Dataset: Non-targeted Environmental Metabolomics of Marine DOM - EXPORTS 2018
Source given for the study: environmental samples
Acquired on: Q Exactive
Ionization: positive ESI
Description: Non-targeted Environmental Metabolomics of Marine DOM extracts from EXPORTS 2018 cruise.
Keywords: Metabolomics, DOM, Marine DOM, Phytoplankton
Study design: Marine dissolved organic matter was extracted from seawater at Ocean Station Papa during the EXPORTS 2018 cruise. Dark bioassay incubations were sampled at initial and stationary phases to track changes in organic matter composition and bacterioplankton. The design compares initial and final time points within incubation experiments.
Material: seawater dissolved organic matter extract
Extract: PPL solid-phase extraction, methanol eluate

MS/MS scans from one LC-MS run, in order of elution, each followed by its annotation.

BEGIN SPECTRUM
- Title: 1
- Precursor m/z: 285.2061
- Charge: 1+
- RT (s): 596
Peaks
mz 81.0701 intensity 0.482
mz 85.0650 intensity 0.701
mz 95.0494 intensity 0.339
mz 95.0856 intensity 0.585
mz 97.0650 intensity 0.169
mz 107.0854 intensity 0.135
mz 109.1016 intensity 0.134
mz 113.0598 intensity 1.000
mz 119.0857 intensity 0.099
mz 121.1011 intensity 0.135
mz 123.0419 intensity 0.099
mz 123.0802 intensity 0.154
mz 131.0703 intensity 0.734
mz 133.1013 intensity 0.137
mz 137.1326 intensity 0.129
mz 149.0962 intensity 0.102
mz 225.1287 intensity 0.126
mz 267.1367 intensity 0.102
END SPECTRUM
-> Fragment formulas: 131.0703 C6H11O3+, 113.0598 C6H9O2+, 85.0650 C5H9O+. The ion is C16H29O4+. Estimated probability 0.99.

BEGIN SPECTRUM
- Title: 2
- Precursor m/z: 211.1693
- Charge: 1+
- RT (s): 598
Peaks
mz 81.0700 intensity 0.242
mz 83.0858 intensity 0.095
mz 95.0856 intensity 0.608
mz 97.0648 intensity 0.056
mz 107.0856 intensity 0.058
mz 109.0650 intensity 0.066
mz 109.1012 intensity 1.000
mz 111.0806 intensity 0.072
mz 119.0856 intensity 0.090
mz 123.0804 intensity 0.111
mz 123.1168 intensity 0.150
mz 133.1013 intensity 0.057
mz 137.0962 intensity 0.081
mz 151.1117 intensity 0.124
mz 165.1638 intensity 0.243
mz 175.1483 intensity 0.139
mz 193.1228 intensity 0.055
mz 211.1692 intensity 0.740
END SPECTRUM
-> Fragment formulas: 165.1638 C12H21+, 109.1012 C8H13+, 95.0856 C7H11+, 81.0700 C6H9+. Likely formula C13H22O2 ([M+H]+, ion C13H23O2+). Estimated probability 0.95.

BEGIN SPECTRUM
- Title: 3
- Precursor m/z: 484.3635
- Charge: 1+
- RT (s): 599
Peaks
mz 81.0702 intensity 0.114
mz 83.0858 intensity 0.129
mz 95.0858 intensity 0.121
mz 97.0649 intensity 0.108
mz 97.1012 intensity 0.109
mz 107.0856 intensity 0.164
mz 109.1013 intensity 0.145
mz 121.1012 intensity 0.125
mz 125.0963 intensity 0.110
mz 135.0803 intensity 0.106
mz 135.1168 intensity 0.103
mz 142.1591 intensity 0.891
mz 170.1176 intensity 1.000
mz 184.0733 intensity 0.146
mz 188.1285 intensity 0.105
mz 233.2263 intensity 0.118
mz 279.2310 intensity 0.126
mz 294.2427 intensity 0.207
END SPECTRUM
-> Assigned ions: 170.1176 C9H16NO2+, 142.1591 C9H20N+. Likely formula C27H49NO6 ([M+H]+, ion C27H50NO6+). Estimated probability 0.91.
Chance of each structure for C27H49NO6 [M+H]+: 0.19 CC(C)(C)C(=O)CCC(NC(=O)CCCCCCCCCCCCCCCCC(=O)O)C(=O)O; 0.03 CCCCC(=O)CCC(NC(=O)CCCCCCCCCCCCCCCCC(=O)O)C(=O)O; 0.78 not listed

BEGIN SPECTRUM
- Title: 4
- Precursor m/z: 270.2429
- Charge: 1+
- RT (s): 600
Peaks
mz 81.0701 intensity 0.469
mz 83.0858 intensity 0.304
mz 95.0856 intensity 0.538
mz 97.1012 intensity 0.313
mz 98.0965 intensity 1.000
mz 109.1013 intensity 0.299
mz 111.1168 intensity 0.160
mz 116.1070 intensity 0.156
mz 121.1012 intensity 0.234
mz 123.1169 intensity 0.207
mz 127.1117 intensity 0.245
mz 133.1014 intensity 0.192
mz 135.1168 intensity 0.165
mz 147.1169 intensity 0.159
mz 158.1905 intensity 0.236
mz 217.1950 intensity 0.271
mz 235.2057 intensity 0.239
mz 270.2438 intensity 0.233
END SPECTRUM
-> Peaks explained: 97.1012 C7H13+, 95.0856 C7H11+, 81.0701 C6H9+. The ion is C16H32NO2+. Estimated probability 1.00.

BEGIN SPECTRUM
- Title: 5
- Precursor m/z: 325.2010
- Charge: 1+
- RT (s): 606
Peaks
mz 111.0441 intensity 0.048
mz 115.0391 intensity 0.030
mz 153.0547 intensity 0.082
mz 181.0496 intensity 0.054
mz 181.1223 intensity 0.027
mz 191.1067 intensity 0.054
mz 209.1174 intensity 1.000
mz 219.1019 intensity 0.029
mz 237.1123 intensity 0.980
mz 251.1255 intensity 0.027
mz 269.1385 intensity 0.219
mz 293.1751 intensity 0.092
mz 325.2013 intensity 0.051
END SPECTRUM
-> Peaks explained: 269.1385 C14H21O5+, 237.1123 C13H17O4+, 209.1174 C12H17O3+. Tentative composition C18H29O5+. Estimated probability 0.84.

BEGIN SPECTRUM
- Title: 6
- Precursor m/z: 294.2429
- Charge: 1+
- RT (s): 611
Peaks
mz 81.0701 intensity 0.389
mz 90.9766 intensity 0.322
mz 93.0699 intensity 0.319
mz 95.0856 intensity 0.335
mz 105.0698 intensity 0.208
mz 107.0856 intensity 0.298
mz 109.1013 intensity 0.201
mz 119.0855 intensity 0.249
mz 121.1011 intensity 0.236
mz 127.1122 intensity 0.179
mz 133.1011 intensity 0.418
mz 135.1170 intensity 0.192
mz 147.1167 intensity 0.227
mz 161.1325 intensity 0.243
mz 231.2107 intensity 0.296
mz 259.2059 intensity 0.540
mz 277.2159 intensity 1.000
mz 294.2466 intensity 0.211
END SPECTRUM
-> Fragments: 277.2159 C18H29O2+, 259.2059 C18H27O+. The ion is C18H32NO2+. Estimated probability 1.00.

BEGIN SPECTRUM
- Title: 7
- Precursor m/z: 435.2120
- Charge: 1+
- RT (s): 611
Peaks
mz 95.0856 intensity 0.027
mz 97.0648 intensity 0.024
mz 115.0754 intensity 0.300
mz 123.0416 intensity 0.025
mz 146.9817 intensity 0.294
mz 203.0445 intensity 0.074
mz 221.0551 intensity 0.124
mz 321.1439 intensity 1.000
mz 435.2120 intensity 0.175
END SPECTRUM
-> Fragment formulas: 321.1439 C12H27NaO6P+, 221.0551 C6H15NaO5P+, 146.9817 C2H5NaO4P+, 115.0754 C6H11O2+. Likely formula C18H37O8P ([M+Na]+, ion C18H37NaO8P+). Class: Organic phosphoric acids and derivatives. Estimated probability 0.97.
Chance of each structure for C18H37O8P [M+Na]+: 0.11 bis(2-butoxyethyl) 2-(4-oxobutoxy)ethyl phosphate, CCCCOCCOP(=O)(OCCOCCCC)OCCOCCCC=O; 0.08 CCCCOCCOP(=O)(OCCOCCCC)OCCOC(=O)CCC (in silico); 0.03 CCCCOCCOP(=O)(OCCOCCCC)OCCOC(=O)C(C)C (in silico); 0.78 not listed

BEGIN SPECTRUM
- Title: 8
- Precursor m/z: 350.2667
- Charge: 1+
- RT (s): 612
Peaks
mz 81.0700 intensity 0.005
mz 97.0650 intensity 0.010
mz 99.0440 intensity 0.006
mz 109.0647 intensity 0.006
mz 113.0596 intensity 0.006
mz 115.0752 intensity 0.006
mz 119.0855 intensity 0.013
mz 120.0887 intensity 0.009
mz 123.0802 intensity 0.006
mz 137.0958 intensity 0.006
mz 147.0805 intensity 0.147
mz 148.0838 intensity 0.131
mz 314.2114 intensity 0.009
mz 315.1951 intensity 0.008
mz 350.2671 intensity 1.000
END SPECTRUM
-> The ion is C19H37NNaO3+. Another ion of the same compound would help confirm this. Estimated probability 0.98.

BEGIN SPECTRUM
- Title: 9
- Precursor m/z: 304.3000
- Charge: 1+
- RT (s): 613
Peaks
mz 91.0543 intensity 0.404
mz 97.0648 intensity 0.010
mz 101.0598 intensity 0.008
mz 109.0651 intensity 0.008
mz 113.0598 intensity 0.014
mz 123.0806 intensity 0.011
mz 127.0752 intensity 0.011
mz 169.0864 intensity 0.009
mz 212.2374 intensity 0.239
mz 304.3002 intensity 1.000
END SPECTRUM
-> Peaks explained: 212.2374 C14H30N+, 91.0543 C7H7+. Benzododecinium, CCCCCCCCCCCC[N+](C)(C)Cc1ccccc1 or a close isomer (C21H38N, [M]+). Class: Benzene and substituted derivatives. Estimated probability 0.96.
Chance of each structure for C21H38N [M]+: 0.96 Benzododecinium, CCCCCCCCCCCC[N+](C)(C)Cc1ccccc1; 0.04 not listed

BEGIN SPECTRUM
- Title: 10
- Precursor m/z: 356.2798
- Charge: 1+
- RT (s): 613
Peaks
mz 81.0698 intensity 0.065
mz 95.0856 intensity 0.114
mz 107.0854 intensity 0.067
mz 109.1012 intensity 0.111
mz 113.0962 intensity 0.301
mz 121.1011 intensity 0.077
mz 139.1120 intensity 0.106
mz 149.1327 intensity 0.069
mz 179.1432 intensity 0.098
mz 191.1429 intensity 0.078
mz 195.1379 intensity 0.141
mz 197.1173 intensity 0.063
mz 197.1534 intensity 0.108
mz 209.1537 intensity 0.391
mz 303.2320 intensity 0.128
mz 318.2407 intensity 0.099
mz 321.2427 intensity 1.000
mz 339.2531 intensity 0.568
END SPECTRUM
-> Main product ions: 339.2531 C20H35O4+, 321.2427 C20H33O3+, 209.1537 C13H21O2+, 113.0962 C7H13O+. Likely formula C20H34O4 ([M+NH4]+, ion C20H38NO4+). Estimated probability 0.98.

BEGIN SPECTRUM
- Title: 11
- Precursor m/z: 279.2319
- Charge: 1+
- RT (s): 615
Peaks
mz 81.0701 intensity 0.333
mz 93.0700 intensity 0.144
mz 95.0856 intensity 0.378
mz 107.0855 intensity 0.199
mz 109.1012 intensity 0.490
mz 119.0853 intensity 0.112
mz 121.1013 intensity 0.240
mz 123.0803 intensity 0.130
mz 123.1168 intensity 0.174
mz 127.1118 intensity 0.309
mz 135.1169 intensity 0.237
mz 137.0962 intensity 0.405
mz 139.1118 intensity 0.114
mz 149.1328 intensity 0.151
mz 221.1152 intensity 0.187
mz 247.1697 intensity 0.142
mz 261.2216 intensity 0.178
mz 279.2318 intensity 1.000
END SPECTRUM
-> Main product ions: 137.0962 C9H13O+, 127.1118 C8H15O+, 121.1013 C9H13+, 109.1012 C8H13+, 95.0856 C7H11+, 81.0701 C6H9+. The ion is C18H31O2+. Class: Fatty Acyls. Estimated probability 1.00.

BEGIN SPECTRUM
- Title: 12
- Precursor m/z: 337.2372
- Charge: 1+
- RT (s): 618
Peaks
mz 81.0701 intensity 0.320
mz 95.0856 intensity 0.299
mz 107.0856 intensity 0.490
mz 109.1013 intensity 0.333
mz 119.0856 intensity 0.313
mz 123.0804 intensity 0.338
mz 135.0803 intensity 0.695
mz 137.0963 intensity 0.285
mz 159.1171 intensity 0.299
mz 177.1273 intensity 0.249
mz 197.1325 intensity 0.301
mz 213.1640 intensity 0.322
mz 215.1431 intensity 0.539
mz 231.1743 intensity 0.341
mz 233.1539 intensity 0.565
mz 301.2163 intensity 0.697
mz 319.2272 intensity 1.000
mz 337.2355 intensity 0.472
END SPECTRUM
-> Assigned ions: 319.2272 C20H31O3+, 301.2163 C20H29O2+. The ion is C20H33O4+. Estimated probability 1.00.

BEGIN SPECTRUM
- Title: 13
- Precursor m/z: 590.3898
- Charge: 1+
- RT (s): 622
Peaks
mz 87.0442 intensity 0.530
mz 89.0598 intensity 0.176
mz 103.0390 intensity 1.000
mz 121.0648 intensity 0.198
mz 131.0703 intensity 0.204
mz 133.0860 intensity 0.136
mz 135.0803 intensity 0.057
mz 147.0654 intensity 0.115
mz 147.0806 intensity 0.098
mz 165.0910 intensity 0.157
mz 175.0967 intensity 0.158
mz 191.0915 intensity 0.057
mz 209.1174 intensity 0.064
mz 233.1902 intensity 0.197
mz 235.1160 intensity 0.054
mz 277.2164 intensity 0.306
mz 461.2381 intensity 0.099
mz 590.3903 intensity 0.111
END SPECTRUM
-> Main product ions: 277.2164 C18H29O2+, 103.0390 C4H7O3+, 87.0442 C4H7O2+. Likely formula C30H52O10 ([M+NH4]+, ion C30H56NO10+). Class: Benzene and substituted derivatives. Estimated probability 0.99.
Chance of each structure for C30H52O10 [M+NH4]+: 0.18 CC(C)(C)CC(C)(C)c1ccc(OCCOCCOCCOCCOCCOCCOCCOCC(=O)O)cc1 (in silico); 0.07 CCCCCCCCc1ccc(OCCOCCOCCOCCOCCOCCOCCOCC(=O)O)cc1; 0.75 not listed

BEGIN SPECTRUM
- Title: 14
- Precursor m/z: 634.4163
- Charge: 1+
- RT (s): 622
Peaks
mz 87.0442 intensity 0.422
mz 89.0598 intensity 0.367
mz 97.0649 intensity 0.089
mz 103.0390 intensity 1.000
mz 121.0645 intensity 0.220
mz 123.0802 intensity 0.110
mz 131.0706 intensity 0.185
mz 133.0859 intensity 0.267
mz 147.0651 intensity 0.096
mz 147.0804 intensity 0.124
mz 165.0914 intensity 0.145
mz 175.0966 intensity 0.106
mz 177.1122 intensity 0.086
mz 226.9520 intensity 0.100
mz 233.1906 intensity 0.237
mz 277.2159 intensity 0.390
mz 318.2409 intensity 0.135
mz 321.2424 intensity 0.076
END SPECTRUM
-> Peaks explained: 277.2159 C18H29O2+, 233.1906 C16H25O+, 133.0859 C6H13O3+, 103.0390 C4H7O3+, 89.0598 C4H9O2+, 87.0442 C4H7O2+. Likely formula C32H56O11 ([M+NH4]+, ion C32H60NO11+). Class: Benzene and substituted derivatives. Estimated probability 0.96.
Chance of each structure for C32H56O11 [M+NH4]+: 0.09 CC(C)(C)CC(C)(C)c1ccc(OCCOCCOCCOCCOCCOCCOCCOCCOCC(=O)O)cc1 (in silico); 0.06 CCCCCCCCc1ccccc1OCCOCCOCCOCCOCCOCCOCCOCCOCC(=O)O; 0.03 CCCCCCCCc1ccc(OCCOCCOCCOCCOCCOCCOCCOCCOCC(=O)O)cc1; 0.82 not listed

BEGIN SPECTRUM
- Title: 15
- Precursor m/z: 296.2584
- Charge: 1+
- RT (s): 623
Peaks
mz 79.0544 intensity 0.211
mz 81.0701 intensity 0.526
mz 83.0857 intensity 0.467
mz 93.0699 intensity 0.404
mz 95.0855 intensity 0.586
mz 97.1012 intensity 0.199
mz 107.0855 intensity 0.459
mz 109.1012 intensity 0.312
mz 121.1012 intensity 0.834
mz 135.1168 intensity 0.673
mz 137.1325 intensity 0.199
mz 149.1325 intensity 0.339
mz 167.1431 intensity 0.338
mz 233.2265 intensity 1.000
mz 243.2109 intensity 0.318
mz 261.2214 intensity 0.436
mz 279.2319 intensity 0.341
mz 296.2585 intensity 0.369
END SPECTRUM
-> Fragment formulas: 233.2265 C17H29+, 121.1012 C9H13+. The ion is C18H34NO2+. Estimated probability 0.98.

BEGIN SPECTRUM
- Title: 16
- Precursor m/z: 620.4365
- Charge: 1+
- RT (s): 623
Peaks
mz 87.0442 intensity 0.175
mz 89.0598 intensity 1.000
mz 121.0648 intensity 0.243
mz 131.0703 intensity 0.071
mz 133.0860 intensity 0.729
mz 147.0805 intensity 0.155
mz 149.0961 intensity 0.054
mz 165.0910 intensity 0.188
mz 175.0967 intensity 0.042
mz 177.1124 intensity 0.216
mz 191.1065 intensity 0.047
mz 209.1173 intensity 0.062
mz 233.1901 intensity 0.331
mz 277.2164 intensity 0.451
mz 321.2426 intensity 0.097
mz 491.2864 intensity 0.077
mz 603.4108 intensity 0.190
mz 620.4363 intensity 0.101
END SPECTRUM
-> Main product ions: 277.2164 C18H29O2+, 233.1901 C16H25O+, 177.1124 C8H17O4+, 133.0860 C6H13O3+, 121.0648 C8H9O+, 89.0598 C4H9O2+. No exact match. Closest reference: Nonoxynol-9, CCCCCCCCCc1ccc(OCCOCCOCCOCCOCCOCCOCCOCCOCCO)cc1 ([M+NH4]+ 634.4525), shifted by -14.0157 (-CH2). That gives C32H58O10 ([M+NH4]+). Most simply one CH2 fewer (demethylated form or lower homolog), position undetermined. The link is tentative.

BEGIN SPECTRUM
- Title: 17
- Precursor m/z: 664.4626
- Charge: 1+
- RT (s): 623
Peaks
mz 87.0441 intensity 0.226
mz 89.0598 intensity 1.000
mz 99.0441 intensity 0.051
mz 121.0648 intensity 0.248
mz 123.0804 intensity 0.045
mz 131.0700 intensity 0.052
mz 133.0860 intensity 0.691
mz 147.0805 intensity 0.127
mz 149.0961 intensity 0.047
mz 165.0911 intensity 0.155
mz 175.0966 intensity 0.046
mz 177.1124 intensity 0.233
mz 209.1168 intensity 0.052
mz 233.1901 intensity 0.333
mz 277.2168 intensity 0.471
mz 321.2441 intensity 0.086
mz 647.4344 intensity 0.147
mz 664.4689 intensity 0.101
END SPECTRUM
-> Main product ions: 277.2168 C18H29O2+, 133.0860 C6H13O3+, 121.0648 C8H9O+, 89.0598 C4H9O2+. Level 3: related to the [M+NH4]+ ion of Nonoxynol-9, CCCCCCCCCc1ccc(OCCOCCOCCOCCOCCOCCOCCOCCOCCO)cc1, with +CH2O (+30.0106 Da). Formula C34H62O11, [M+NH4]+. The formula is firmer than the structure.

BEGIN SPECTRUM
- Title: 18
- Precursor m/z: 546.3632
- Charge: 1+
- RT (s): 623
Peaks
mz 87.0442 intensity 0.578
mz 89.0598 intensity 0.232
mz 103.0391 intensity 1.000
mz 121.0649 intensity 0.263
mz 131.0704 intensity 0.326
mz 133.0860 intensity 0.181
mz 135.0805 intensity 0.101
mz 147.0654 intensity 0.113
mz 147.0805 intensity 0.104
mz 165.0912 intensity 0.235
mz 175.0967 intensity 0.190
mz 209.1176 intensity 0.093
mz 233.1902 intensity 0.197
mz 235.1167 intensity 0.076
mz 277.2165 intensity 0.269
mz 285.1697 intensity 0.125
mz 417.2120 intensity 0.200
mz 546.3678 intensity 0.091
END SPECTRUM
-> Main product ions: 277.2165 C18H29O2+, 165.0912 C10H13O2+, 131.0704 C6H11O3+, 121.0649 C8H9O+, 103.0391 C4H7O3+, 87.0442 C4H7O2+. Likely formula C28H48O9 ([M+NH4]+, ion C28H52NO9+). Class: Benzene and substituted derivatives. Estimated probability 1.00.
Chance of each structure for C28H48O9 [M+NH4]+: 0.22 CC(C)(C)CC(C)(C)c1ccc(OCCOCCOCCOCCOCCOCCOCC(=O)O)cc1 (in silico); 0.06 CCCCCCCCc1ccc(OCCOCCOCCOCCOCCOCCOCC(=O)O)cc1; 0.72 not listed

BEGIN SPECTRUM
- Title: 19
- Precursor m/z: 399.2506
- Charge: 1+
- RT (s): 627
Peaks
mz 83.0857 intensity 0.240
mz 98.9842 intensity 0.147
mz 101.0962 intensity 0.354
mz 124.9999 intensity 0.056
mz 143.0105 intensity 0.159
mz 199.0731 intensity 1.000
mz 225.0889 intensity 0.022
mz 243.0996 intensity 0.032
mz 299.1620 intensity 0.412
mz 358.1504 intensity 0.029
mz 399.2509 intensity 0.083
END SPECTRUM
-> Peaks explained: 299.1620 C12H28O6P+, 199.0731 C6H16O5P+, 101.0962 C6H13O+. Level 2: Tri(butoxyethyl)phosphate | C18H39O7P | [M+H]+ | CCCCOCCOP(=O)(OCCOCCCC)OCCOCCCC. Belongs to Organic acids and derivatives > Organic phosphoric acids and derivatives.

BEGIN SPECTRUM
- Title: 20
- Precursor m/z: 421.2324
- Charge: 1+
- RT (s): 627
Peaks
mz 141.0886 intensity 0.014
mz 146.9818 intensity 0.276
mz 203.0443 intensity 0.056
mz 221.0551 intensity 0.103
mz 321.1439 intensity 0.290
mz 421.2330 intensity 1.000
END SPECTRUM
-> Fragments: 321.1439 C12H27NaO6P+, 221.0551 C6H15NaO5P+, 203.0443 C6H13NaO4P+, 146.9818 C2H5NaO4P+. Likely formula C18H39O7P ([M+Na]+, ion C18H39NaO7P+). Class: Organic phosphoric acids and derivatives. Estimated probability 1.00.
Chance of each structure for C18H39O7P [M+Na]+: 0.17 Tri(butoxyethyl)phosphate, CCCCOCCOP(=O)(OCCOCCCC)OCCOCCCC; 0.83 not listed
